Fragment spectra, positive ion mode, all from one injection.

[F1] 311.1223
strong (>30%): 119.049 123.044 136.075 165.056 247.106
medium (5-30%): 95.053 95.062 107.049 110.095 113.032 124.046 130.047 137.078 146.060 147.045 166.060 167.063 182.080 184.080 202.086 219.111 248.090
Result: Formula C14H18N2O6, ion [M+H]+. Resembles Glutamyltyrosine (NC(CCC(=O)NC(Cc1ccc(O)cc1)C(=O)O)C(=O)O) but not peak for peak; possibly an isomer. Belongs to Organic acids and derivatives / Carboxylic acids and derivatives. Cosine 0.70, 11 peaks. Eluted at 0.6 min.
Annotated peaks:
- 248.090: C13H14NO4+ loss of CH5NO2
- 202.086: C12H12NO2+ loss of C2H7NO4
- 182.080: C9H12NO3+ loss of C5H7NO3
- 147.045: C9H7O2+ loss of C5H12N2O4
- 136.075: C8H10NO+ loss of C6H9NO5
- 123.044: C7H7O2+ loss of C7H12N2O4
- 119.049: C8H7O+ loss of C6H12N2O5

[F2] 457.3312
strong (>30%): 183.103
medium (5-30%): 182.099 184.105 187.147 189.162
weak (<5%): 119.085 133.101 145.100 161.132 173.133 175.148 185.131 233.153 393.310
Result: The ion is C29H45O4+. Eluted at 5.3 min.
Candidates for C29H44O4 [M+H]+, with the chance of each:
- 0.18 30-Norhederagenin, C=C1CCC2(C(=O)O)CCC3(C)C(=CCC4C5(C)CCC(O)C(C)(CO)C5CCC43C)C2C1
- 0.82 other
Annotated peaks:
- 233.153: C15H21O2+
- 189.162: C14H21+
- 187.147: C14H19+
- 183.103: C10H15O3+
- 175.148: C13H19+
- 173.133: C13H17+
- 145.100: C11H13+

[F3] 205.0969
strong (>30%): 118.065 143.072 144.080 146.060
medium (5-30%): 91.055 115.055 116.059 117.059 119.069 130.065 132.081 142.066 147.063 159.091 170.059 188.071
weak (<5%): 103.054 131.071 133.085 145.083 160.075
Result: Tryptophan, C11H12N2O2, [M+H]+, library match (level 2). SMILES NC(Cc1c[nH]c2ccccc12)C(=O)O. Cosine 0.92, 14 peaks. Eluted at 0.8 min.
Annotated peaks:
- 188.071: C11H10NO2+ loss of NH3
- 170.059: C11H8NO+ loss of H2O + NH3
- 159.091: C10H11N2+ tryptophan immonium
- 146.060: C9H8NO+ loss of C2H5NO
- 144.080: C10H10N+ loss of CH3NO2
- 142.066: C10H8N+ loss of CH5NO2
- 132.081: C9H10N+ from *Cc1c[nH]c2ccccc12
- 130.065: C9H8N+ indolylmethyl (quinolinium)
- 118.065: C8H8N+ from *c1c[nH]c2ccccc12
- 115.055: C9H7+ loss of C2H6N2O2
- 91.055: C7H7+ loss of C4H6N2O2

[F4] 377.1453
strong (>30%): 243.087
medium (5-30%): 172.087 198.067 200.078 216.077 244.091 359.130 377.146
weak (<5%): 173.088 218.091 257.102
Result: Tentative: Riboflavin (C17H20N4O6, [M+H]+), Cc1cc2nc3c(O)nc(=O)nc-3n(CC(O)C(O)C(O)CO)c2cc1C, or a close isomer. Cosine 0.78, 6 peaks. Eluted at 2.8 min.
Annotated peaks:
- 377.146: C17H21N4O6+ (precursor)
- 198.067: C11H8N3O+ loss of C6H13NO5
- 172.087: C10H10N3+

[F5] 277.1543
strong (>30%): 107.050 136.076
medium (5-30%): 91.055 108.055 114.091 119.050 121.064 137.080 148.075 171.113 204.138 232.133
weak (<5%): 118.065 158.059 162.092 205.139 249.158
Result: Level 3: C15H20N2O3 | [M+H]+ | Cyclo(Tyr-Leu) or isomer | CC(C)CC1NC(=O)C(Cc2ccc(O)cc2)NC1=O. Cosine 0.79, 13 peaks. Eluted at 2.6 min.
Annotated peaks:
- 249.158: C14H21N2O2+ loss of CO
- 232.133: C14H18NO2+ loss of CH3NO
- 204.138: C13H18NO+ loss of C2H3NO2
- 171.113: C8H15N2O2+ loss of C7H6O
- 148.075: C9H10NO+ loss of C6H11NO2
- 136.076: C8H10NO+ loss of C7H11NO2
- 121.064: C8H9O+ loss of C7H12N2O2
- 119.050: C8H7O+ loss of C7H14N2O2
- 118.065: C8H8N+ loss of C7H13NO3
- 114.091: C6H12NO+ loss of C9H9NO2
- 107.050: C7H7O+ loss of C8H14N2O2
- 91.055: C7H7+ loss of C8H14N2O3

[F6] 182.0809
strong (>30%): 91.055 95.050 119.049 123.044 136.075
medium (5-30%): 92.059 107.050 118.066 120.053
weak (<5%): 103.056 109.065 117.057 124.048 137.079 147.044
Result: Putatively Tyrosine (C9H11NO3, [M+H]+): O=C(O)C(N)Cc1ccc(O)cc1 A positional isomer or stereoisomer could give the same spectrum. (Carboxylic acids and derivatives). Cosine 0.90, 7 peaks. Eluted at 0.3 min.
Annotated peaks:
- 136.075: C8H10NO+ tyrosine immonium
- 123.044: C7H7O2+ loss of C2H5NO
- 119.049: C8H7O+ loss of CH5NO2
- 107.050: C7H7O+ hydroxybenzyl
- 95.050: C6H7O+ from *c1ccc(O)cc1
- 91.055: C7H7+ benzyl/tropylium

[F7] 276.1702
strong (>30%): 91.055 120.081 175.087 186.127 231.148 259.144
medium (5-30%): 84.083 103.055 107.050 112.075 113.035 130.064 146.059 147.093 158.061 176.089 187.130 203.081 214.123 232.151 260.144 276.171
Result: The ion is C15H22N3O2+. Likely class: Carboxylic acids and derivatives. Eluted at 0.6 min.
Candidates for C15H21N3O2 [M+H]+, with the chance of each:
- 0.17 3-(4-aminobutyl)-6-benzylpiperazine-2,5-dione, NCCCCC1NC(=O)C(Cc2ccccc2)NC1=O
- 0.03 CC(C)(N)CC1NC(=O)C(Cc2ccccc2)NC1=O (in silico)
- 0.80 other
Annotated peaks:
- 276.171: C15H22N3O2+ (precursor)
- 259.144: C15H19N2O2+ loss of NH3
- 231.148: C14H19N2O+ loss of CH3NO
- 214.123: C14H16NO+ loss of CH6N2O
- 203.081: C11H11N2O2+ loss of C4H11N
- 186.127: C13H16N+ loss of C2H6N2O2
- 175.087: C10H11N2O+ loss of C5H11NO
- 158.061: C10H8NO+ loss of C5H14N2O
- 146.059: C9H8NO+ loss of C6H14N2O
- 130.064: C9H8N+ loss of C6H14N2O2
- 120.081: C8H10N+ loss of C7H12N2O2
- 113.035: C4H5N2O2+ loss of C11H17N
- 112.075: C6H10NO+ loss of C9H12N2O
- 107.050: C7H7O+ loss of C8H15N3O
- 103.055: C8H7+ loss of C7H15N3O2
- 91.055: C7H7+ loss of C8H15N3O2

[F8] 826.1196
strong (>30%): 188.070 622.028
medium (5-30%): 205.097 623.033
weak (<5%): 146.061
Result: Unknown. Eluted at 0.9 min.

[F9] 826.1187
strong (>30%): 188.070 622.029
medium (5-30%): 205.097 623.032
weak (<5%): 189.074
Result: No annotation. Eluted at 0.8 min.

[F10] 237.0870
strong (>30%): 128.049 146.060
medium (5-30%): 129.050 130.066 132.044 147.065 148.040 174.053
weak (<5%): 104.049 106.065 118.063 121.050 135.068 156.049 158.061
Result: C11H13N2O4+; most likely C11H12N2O4 as [M+H]+. No structure assigned. Eluted at 0.4 min.
Candidates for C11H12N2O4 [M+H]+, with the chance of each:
- 0.31 3-(3-hydroxy-2-oxo-2,3-dihydro-1H-indol-3-yl)-alanine, NC(CC1(O)C(=O)Nc2ccccc21)C(=O)O
- 0.11 O=C(O)C1CC2c3ccccc3N(O)C2(O)N1
- 0.04 2-amino-3-(3,4-dihydroxyindol-3-yl)propanoic acid, NC(CC1(O)C=Nc2cccc(O)c21)C(=O)O
- 0.54 other
Annotated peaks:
- 174.053: C10H8NO2+ loss of CH5NO2
- 148.040: C8H6NO2+ loss of C3H7NO2
- 146.060: C9H8NO+ loss of C2H5NO3
- 132.044: C8H6NO+ loss of C3H7NO3
- 130.066: C9H8N+ loss of C2H5NO4
- 128.049: C9H6N+ loss of C2H7NO4
- 121.050: C4H9O4+ loss of C7H4N2

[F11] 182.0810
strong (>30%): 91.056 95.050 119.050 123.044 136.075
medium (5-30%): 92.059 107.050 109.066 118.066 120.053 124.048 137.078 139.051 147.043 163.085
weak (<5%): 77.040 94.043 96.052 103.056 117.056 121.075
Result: C9H11NO3, [M+H]+: Tyrosine or an isomer (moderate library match). C(c1ccc(O)cc1)C(N)C(=O)O. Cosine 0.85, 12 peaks. Eluted at 0.3 min.
Annotated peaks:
- 147.043: C9H7O2+ loss of H2O + NH3
- 136.075: C8H10NO+ loss of CH2O2
- 123.044: C7H7O2+ loss of C2H5NO
- 119.050: C8H7O+ loss of CH5NO2
- 117.056: C5H9O3+ loss of C4H3N
- 109.066: C7H9O+ loss of C2H3NO2
- 107.050: C7H7O+ loss of C2H5NO2
- 95.050: C6H7O+ loss of C3H5NO2
- 91.056: C7H7+ loss of C2H5NO3
- 77.040: C6H5+ loss of C3H7NO3

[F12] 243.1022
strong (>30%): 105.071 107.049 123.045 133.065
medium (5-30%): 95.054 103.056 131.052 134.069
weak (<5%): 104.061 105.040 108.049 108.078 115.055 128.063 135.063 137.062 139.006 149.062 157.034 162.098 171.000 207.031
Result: Level 3: C15H14O3 | [M+H]+ | Equol or isomer | Oc1ccc(C2COc3cc(O)ccc3C2)cc1. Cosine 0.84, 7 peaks. Eluted at 4.4 min.
Annotated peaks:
- 133.065: C9H9O+ loss of C6H6O2
- 123.045: C7H7O2+ loss of C8H8O
- 115.055: C9H7+ loss of C6H8O3
- 107.049: C7H7O+ loss of C8H8O2
- 105.071: C8H9+ loss of C7H6O3

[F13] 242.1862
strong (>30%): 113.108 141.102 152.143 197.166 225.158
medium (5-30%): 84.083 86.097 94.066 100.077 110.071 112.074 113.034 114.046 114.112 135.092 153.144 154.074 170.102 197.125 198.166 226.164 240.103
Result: C12H24N3O2+; most likely C12H23N3O2 as [M+H]+. No structure assigned. Eluted at 0.5 min.
Candidates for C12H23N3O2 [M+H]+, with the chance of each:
- 0.27 3-(4-aminobutyl)-6-(2-methylpropyl)piperazine-2,5-dione, CC(C)CC1NC(=O)C(CCCCN)NC1=O
- 0.08 3-(4-aminobutyl)-6-[(2S)-butan-2-yl]piperazine-2,5-dione, CCC(C)C1NC(=O)C(CCCCN)NC1=O (in silico)
- 0.65 other
Annotated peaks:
- 225.158: C12H21N2O2+ loss of NH3
- 197.166: C11H21N2O+ loss of CH3NO
- 152.143: C10H18N+ loss of C2H6N2O2
- 141.102: C7H13N2O+ loss of C5H11NO
- 113.108: C6H13N2+ loss of C6H11NO2
- 113.034: C4H5N2O2+ loss of C8H19N
- 112.074: C6H10NO+ loss of C6H14N2O
- 110.071: C5H8N3+ loss of C7H16O2
- 100.077: C5H10NO+ loss of C7H14N2O
- 94.066: C6H8N+ loss of C6H16N2O2
- 86.097: C5H12N+ loss of C7H12N2O2

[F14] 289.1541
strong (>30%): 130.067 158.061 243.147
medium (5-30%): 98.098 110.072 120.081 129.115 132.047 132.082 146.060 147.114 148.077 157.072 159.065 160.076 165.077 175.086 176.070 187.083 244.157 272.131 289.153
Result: C16H21N2O3+; most likely C16H20N2O3 as [M+H]+. No structure assigned. Likely class: Carboxylic acids and derivatives. Eluted at 2.9 min.
Candidates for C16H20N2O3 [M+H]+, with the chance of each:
- 0.18 CC(C)CC1NC(C(=O)O)CC12C(=O)Nc1ccccc12 (in silico)
- 0.82 other
Annotated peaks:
- 289.153: C16H21N2O3+ (precursor)
- 243.147: C15H19N2O+ loss of CH2O2
- 176.070: C10H10NO2+ loss of C6H11NO
- 175.086: C10H11N2O+ loss of C6H10O2
- 160.076: C10H10NO+ loss of C6H11NO2
- 158.061: C10H8NO+ loss of C6H13NO2
- 148.077: C9H10NO+ loss of C7H11NO2
- 147.114: C6H15N2O2+ loss of C10H6O
- 146.060: C9H8NO+ loss of C7H13NO2
- 130.067: C9H8N+ loss of C7H13NO3
- 120.081: C8H10N+ loss of C8H11NO3

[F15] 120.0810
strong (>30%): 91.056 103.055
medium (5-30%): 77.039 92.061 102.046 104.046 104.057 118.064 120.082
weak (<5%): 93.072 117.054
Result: The ion is C8H10N+. Possibly formed in the source. Eluted at 0.4 min.
Annotated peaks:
- 120.082: C8H10N+ (precursor)
- 103.055: C8H7+ loss of NH3
- 91.056: C7H7+ loss of CH3N
- 77.039: C6H5+ loss of C2H5N

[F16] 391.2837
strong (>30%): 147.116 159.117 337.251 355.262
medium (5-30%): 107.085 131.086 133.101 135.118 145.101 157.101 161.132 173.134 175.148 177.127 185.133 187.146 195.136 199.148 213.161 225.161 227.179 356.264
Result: C24H39O4+; most likely C24H38O4 as [M+H]+. No structure assigned. Eluted at 4.8 min.
Candidates, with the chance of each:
- 0.16 CC(CCC(=O)O)C1CCC2C3CC(=O)C4CC(O)CCC4(C)C3CCC12C as [M+H]+
- 0.06 3beta,7beta-Dihydroxychol-5-en-24-oic Acid, CC(CCC(=O)O)C1CCC2C3C(O)C=C4CC(O)CCC4(C)C3CCC12C as [M+H]+
- 0.04 Muricholic acid, CC(CCC(=O)O)C1CCC2C3C(O)C(O)C4CC(O)CCC4(C)C3CCC12C as [M+H-H2O]+
- 0.04 12alpha-hydroxy-3-oxo-5beta-cholan-24-oate, CC(CCC(=O)O)C1CCC2C3CCC4CC(=O)CCC4(C)C3CC(O)C12C as [M+H]+
- 0.70 other
Annotated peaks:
- 355.262: C24H35O2+ loss of 2 H2O
- 337.251: C24H33O+ loss of 3 H2O
- 227.179: C17H23+ loss of C7H16O4
- 199.148: C15H19+ loss of C9H20O4
- 195.136: C12H19O2+ loss of C12H20O2
- 185.133: C14H17+
- 177.127: C12H17O+
- 175.148: C13H19+
- 173.134: C13H17+
- 161.132: C12H17+
- 159.117: C12H15+
- 157.101: C12H13+
- 147.116: C11H15+
- 145.101: C11H13+
- 135.118: C10H15+
- 133.101: C10H13+
- 131.086: C10H11+
- 107.085: C8H11+

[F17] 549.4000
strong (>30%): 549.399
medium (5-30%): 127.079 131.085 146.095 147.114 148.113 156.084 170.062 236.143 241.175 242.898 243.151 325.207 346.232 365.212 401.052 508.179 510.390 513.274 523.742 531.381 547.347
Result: Unknown. Eluted at 4.4 min.

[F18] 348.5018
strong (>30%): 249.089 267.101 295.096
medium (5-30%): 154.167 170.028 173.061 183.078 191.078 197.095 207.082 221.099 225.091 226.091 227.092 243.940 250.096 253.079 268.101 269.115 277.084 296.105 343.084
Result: Unassigned. Eluted at 3.6 min.

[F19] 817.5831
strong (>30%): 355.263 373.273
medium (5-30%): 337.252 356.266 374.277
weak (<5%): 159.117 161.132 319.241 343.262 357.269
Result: The ion is C48H81O10+. Likely class: Steroids and steroid derivatives. Eluted at 4.8 min.
Candidates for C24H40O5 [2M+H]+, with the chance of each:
- 0.30 cholic acid, CC(CCC(=O)O)C1CCC2C3C(O)CC4CC(O)CCC4(C)C3CC(O)C12C
- 0.70 other
Annotated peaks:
- 373.273: C24H37O3+
- 355.263: C24H35O2+
- 337.252: C24H33O+
- 159.117: C12H15+

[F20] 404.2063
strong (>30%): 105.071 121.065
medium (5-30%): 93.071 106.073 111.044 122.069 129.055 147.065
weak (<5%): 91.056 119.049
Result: C22H30NO6+; most likely C22H26O6 as [M+NH4]+. No structure assigned. Eluted at 5.3 min.
Candidates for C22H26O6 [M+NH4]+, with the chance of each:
- 0.47 Cc1ccc(C2OC3COC(c4ccc(C)cc4)OC3C(C(O)CO)O2)cc1
- 0.09 Cc1ccc(C2OCC(C(O)C(O)C3COC(c4ccc(C)cc4)O3)O2)cc1
- 0.04 Cc1ccccc1C1OC2COC(c3ccccc3C)OC2C(C(O)CO)O1
- 0.03 Cc1ccc(C2OCC(C3OC(c4ccc(C)cc4)OC3C(O)CO)O2)cc1
- 0.37 other
Annotated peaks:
- 147.065: C6H11O4+
- 129.055: C6H9O3+
- 121.065: C8H9O+
- 119.049: C8H7O+
- 111.044: C6H7O2+
- 105.071: C8H9+
- 93.071: C7H9+

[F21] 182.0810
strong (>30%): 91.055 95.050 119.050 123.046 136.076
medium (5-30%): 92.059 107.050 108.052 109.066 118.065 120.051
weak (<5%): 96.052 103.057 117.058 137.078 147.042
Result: Level 3: C9H11NO3 | [M+H]+ | Tyrosine or isomer | c1cc(O)ccc1CC(N)C(=O)O Ambiguous: 3-Hydroxyphenylalanine (NC(Cc1cccc(O)c1)C(=O)O) fits too. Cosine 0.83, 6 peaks. Eluted at 0.3 min.
Annotated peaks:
- 136.076: C8H10NO+ loss of CH2O2
- 123.046: C7H7O2+ loss of C2H5NO
- 119.050: C8H7O+ loss of CH5NO2
- 107.050: C7H7O+ loss of C2H5NO2
- 95.050: C6H7O+ loss of C3H5NO2
- 91.055: C7H7+ loss of C2H5NO3

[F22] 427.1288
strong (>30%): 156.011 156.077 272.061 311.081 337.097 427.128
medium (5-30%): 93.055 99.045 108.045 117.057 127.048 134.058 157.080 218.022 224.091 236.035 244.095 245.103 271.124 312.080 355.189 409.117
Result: C17H23N4O7S+; most likely C17H22N4O7S as [M+H]+. No structure assigned. Likely class: Benzene and substituted derivatives. Eluted at 3.6 min.
Annotated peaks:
- 427.128: C17H23N4O7S+ (precursor)
- 409.117: C17H21N4O6S+ loss of H2O
- 337.097: C14H17N4O4S+ loss of C3H6O3
- 311.081: C12H15N4O4S+ loss of C5H8O3
- 224.091: C11H14NO4+
- 156.077: C6H10N3O2+
- 156.011: C6H6NO2S+
- 127.048: C5H7N2O2+
- 108.045: C6H6NO+
- 99.045: C5H7O2+
- 93.055: C3H9O3+

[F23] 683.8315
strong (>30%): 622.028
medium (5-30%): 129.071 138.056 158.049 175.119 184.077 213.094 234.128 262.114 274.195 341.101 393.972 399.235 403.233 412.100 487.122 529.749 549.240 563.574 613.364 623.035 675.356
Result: Unassigned. Eluted at 3.0 min.

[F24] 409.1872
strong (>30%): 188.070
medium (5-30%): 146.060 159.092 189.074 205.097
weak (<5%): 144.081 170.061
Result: The ion is C22H25N4O4+. Likely class: Indoles and derivatives. Eluted at 0.9 min.
Candidates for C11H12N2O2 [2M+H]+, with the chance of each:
- 0.30 Tryptophan, NC(Cc1c[nH]c2ccccc12)C(=O)O
- 0.70 other
Annotated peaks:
- 205.097: C11H13N2O2+
- 188.070: C11H10NO2+
- 159.092: C10H11N2+
- 146.060: C9H8NO+
- 144.081: C10H10N+

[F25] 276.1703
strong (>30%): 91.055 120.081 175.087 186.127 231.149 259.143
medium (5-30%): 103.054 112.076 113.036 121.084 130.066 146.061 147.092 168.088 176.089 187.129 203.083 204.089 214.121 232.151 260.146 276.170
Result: The ion is C15H22N3O2+. Likely class: Carboxylic acids and derivatives. Eluted at 0.7 min.
Candidates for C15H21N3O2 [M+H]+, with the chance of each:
- 0.41 3-(4-aminobutyl)-6-benzylpiperazine-2,5-dione, NCCCCC1NC(=O)C(Cc2ccccc2)NC1=O
- 0.59 other
Annotated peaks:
- 276.170: C15H22N3O2+ (precursor)
- 259.143: C15H19N2O2+ loss of NH3
- 231.149: C14H19N2O+ loss of CH3NO
- 214.121: C14H16NO+ loss of CH6N2O
- 203.083: C11H11N2O2+ loss of C4H11N
- 186.127: C13H16N+ loss of C2H6N2O2
- 175.087: C10H11N2O+ loss of C5H11NO
- 147.092: C9H11N2+ loss of C6H11NO2
- 146.061: C9H8NO+ loss of C6H14N2O
- 130.066: C9H8N+ loss of C6H14N2O2
- 120.081: C8H10N+ loss of C7H12N2O2
- 112.076: C6H10NO+ loss of C9H12N2O
- 103.054: C8H7+ loss of C7H15N3O2
- 91.055: C7H7+ loss of C8H15N3O2

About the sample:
Source: Mus musculus
Mass spectrometer: impact
Health: healthy
Method: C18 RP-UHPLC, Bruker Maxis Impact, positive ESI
Material: caecum tissue
Extract: methanol-water (1:1)
Study: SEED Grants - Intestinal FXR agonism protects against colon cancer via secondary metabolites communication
